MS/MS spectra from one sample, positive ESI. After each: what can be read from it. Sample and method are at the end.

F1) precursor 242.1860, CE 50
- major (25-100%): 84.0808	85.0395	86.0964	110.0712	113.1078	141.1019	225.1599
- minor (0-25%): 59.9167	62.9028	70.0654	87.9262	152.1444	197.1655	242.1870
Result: Ion C12H24N3O2+, likely [M+H]+ of C12H23N3O2; structure open. (p = 0.72). Elutes at 13.5 min.
Candidates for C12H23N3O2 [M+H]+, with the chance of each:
- 3-(4-aminobutyl)-6-(2-methylpropyl)piperazine-2,5-dione, CC(C)CC1NC(=O)C(CCCCN)NC1=O (0.34)
- 3-(4-aminobutyl)-6-[(2S)-butan-2-yl]piperazine-2,5-dione, CCC(C)C1NC(=O)C(CCCCN)NC1=O (in silico) (0.12)
- not listed (0.54)
Peak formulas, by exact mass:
- 242.1870 = C12H24N3O2+ precursor
- 225.1599 = C12H21N2O2+ (loss of NH3)
- 197.1655 = C11H21N2O+ (loss of CH3NO)
- 141.1019 = C7H13N2O+
- 113.1078 = C6H13N2+
- 110.0712 = C5H8N3+
- 86.0964 = C5H12N+
- 85.0395 = C3H5N2O+
- 84.0808 = C5H10N+
- 70.0654 = C4H8N+

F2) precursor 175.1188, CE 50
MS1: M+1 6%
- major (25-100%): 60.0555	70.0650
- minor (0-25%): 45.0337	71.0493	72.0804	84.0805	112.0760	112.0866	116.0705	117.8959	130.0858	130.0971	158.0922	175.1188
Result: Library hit: Arginine; C6H14N4O2; [M+H]+; N=C(N)NCCCC(N)C(=O)O. Elutes at 13.5 min.
Peak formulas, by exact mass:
- 175.1188 = C6H15N4O2+ precursor
- 158.0922 = C6H12N3O2+ (loss of NH3)
- 130.0971 = C5H12N3O+ (loss of CH3NO)
- 116.0705 = C5H10NO2+ (loss of CH5N3)
- 112.0866 = C5H10N3+ (loss of CH5NO2)
- 72.0804 = C4H10N+
- 71.0493 = C4H7O+
- 70.0650 = C4H8N+

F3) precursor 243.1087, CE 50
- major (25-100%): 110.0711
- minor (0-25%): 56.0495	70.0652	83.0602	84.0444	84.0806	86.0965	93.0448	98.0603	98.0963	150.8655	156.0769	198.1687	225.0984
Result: Ion formula C9H15N4O4+; adduct and structure open. Likely class: Carboxylic acids and derivatives. (p = 1.00). Elutes at 13.6 min.
Peak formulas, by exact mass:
- 110.0711 = C5H8N3+
- 98.0963 = C6H12N+
- 98.0603 = C5H8NO+
- 93.0448 = C5H5N2+
- 86.0965 = C5H12N+
- 84.0806 = C5H10N+
- 83.0602 = C4H7N2+
- 70.0652 = C4H8N+

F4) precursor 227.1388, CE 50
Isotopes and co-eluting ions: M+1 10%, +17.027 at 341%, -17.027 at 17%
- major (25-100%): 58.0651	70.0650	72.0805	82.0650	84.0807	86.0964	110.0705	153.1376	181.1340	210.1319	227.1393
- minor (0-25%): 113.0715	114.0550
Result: Ion C11H19N2O3+, likely [M+H]+ of C11H18N2O3; structure open. (p = 0.94). Elutes at 13.6 min.
Candidates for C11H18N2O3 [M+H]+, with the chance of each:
- cyclo(L-Leu-L-4-Hyp), CC(C)CC1NC(=O)C2CC(O)CN2C1=O (0.12)
- CC(C)CC1NC(=O)C2C(O)CCN2C1=O (0.10)
- CCC(C)C1NC(=O)C2C(O)CCN2C1=O (0.07)
- CCC(C)C1NC(=O)C2CCC(O)N2C1=O (0.04)
- Staphyloamide A, CCC(C)C1NC(=O)C2(O)CCCN2C1=O (0.04)
- not listed (0.63)
Peak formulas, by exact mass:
- 227.1393 = C11H19N2O3+ precursor
- 181.1340 = C10H17N2O+ (loss of CH2O2)
- 153.1376 = C9H17N2+ (loss of C2H2O3)
- 114.0550 = C5H8NO2+
- 113.0715 = C5H9N2O+
- 86.0964 = C5H12N+
- 84.0807 = C5H10N+
- 82.0650 = C5H8N+
- 72.0805 = C4H10N+
- 70.0650 = C4H8N+
- 58.0651 = C3H8N+

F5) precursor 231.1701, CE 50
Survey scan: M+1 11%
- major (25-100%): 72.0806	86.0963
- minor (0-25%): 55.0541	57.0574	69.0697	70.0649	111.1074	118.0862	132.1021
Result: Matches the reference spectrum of ValylIsoleucine. Formula C11H22N2O3, ion [M+H]+, structure CCC(C)C(NC(=O)C(N)C(C)C)C(=O)O. Could also be Leucylvaline (CC(C)CC(N)C(=O)NC(C(=O)O)C(C)C). Elutes at 13.6 min.
Peak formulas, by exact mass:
- 132.1021 = C6H14NO2+ (loss of C5H9NO)
- 86.0963 = C5H12N+
- 72.0806 = C4H10N+
- 70.0649 = C4H8N+
- 55.0541 = C4H7+

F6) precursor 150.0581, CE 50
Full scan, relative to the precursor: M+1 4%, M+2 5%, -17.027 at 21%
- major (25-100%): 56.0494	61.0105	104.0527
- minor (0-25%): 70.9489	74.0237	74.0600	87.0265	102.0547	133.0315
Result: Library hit: Methionine; C5H11NO2S; [M+H]+; S(C)CCC(N)C(=O)O. Elutes at 13.6 min.
Peak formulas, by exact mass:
- 133.0315 = C5H9O2S+ (loss of NH3)
- 104.0527 = C4H10NS+ (loss of CH2O2)
- 102.0547 = C4H8NO2+ (loss of CH4S)
- 87.0265 = C4H7S+ (loss of CH5NO2)
- 74.0600 = C3H8NO+ (loss of C2H4OS)
- 74.0237 = C2H4NO2+ (loss of C3H8S)
- 61.0105 = C2H5S+ (loss of C3H7NO2)
- 56.0494 = C3H6N+ (loss of C2H6O2S)

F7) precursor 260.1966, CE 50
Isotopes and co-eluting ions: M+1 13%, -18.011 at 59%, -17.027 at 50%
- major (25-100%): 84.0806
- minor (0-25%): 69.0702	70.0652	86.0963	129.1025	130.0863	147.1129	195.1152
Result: Ion C12H26N3O3+, likely [M+H]+ of C12H25N3O3; structure open. Likely class: Carboxylic acids and derivatives. (p = 0.98). Elutes at 13.6 min.
Peak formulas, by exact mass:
- 147.1129 = C6H15N2O2+
- 130.0863 = C6H12NO2+
- 129.1025 = C6H13N2O+
- 86.0963 = C5H12N+
- 84.0806 = C5H10N+
- 70.0652 = C4H8N+
- 69.0702 = C5H9+

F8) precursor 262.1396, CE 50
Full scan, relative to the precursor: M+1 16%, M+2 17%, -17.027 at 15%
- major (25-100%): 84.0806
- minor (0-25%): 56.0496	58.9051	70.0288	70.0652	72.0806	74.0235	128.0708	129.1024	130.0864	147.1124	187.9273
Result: Ion C10H20N3O5+, likely [M+H]+ of C10H19N3O5; structure open. Likely class: Carboxylic acids and derivatives. (p = 0.93). Elutes at 13.6 min.
Peak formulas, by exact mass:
- 147.1124 = C6H15N2O2+
- 130.0864 = C6H12NO2+
- 129.1024 = C6H13N2O+
- 128.0708 = C6H10NO2+
- 84.0806 = C5H10N+
- 74.0235 = C2H4NO2+
- 72.0806 = C4H10N+
- 70.0652 = C4H8N+
- 70.0288 = C3H4NO+
- 56.0496 = C3H6N+

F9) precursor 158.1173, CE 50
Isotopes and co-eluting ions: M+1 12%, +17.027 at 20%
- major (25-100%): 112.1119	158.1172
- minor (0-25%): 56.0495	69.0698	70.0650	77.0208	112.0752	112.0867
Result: Ion C8H16NO2+, likely [M+H]+ of C8H15NO2; structure open. Likely class: Carboxylic acids and derivatives. (p = 0.83). Elutes at 13.6 min.
Candidates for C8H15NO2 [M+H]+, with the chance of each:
- 2-(ethenylamino)-4-methylpentanoic acid, C=CNC(CC(C)C)C(=O)O (0.18)
- 2-methyl-4-(2-methylpropyl)-1,3-oxazolidin-5-one, CC(C)CC1NC(C)OC1=O (0.09)
- 2-(pentylideneamino)propanoic acid, CCCCC=NC(C)C(=O)O (0.06)
- C=CNC(C(=O)O)C(C)CC (in silico) (0.05)
- not listed (0.62)
Peak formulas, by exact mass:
- 158.1172 = C8H16NO2+ precursor
- 112.1119 = C7H14N+ (loss of CH2O2)
- 112.0752 = C6H10NO+ (loss of C2H6O)
- 70.0650 = C4H8N+ (loss of C4H8O2)
- 69.0698 = C5H9+ (loss of C3H7NO2)
- 56.0495 = C3H6N+

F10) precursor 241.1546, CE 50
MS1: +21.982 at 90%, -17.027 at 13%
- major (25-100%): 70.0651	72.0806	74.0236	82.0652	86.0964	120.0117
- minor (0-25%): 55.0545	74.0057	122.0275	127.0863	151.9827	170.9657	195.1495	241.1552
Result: Tentative composition C12H21N2O3+. (p = 0.61). Elutes at 13.6 min.
Peak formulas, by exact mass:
- 241.1552 = C12H21N2O3+ precursor
- 195.1495 = C11H19N2O+ (loss of CH2O2)
- 127.0863 = C6H11N2O+
- 86.0964 = C5H12N+
- 82.0652 = C5H8N+
- 74.0236 = C2H4NO2+
- 72.0806 = C4H10N+
- 70.0651 = C4H8N+
- 55.0545 = C4H7+

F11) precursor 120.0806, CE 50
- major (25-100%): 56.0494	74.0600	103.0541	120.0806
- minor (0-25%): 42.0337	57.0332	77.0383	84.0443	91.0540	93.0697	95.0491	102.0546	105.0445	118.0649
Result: Ion formula C8H10N+; adduct and structure open. May be an in-source fragment. (p = 1.00). Elutes at 13.6 min.
Peak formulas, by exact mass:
- 120.0806 = C8H10N+ precursor
- 103.0541 = C8H7+ (loss of NH3)
- 93.0697 = C7H9+ (loss of HCN)
- 91.0540 = C7H7+ (loss of CH3N)
- 77.0383 = C6H5+ (loss of C2H5N)
- 56.0494 = C3H6N+ (loss of C5H4)

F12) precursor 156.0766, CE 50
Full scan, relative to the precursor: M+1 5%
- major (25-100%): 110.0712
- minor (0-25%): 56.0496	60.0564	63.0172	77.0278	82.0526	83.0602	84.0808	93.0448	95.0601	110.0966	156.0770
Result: Neutral formula C6H9N3O2 ([M+H]+); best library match histidine, SMILES O=C(O)C(N)Cc1cnc[nH]1. Elutes at 13.6 min.
Peak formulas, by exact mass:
- 156.0770 = C6H10N3O2+ precursor
- 110.0712 = C5H8N3+ histidine immonium
- 95.0601 = C5H7N2+ (loss of CH3NO2)
- 93.0448 = C5H5N2+ (loss of CH5NO2)
- 83.0602 = C4H7N2+ (loss of C2H3NO2)
- 56.0496 = C3H6N+

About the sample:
Sample origin: Escherichia coli
MS platform: Thermo Orbitrap Exploris 240
Sample: material: culture supernatant; treatment: untreated growth control; strain: clinical isolate; time: 0 h
Data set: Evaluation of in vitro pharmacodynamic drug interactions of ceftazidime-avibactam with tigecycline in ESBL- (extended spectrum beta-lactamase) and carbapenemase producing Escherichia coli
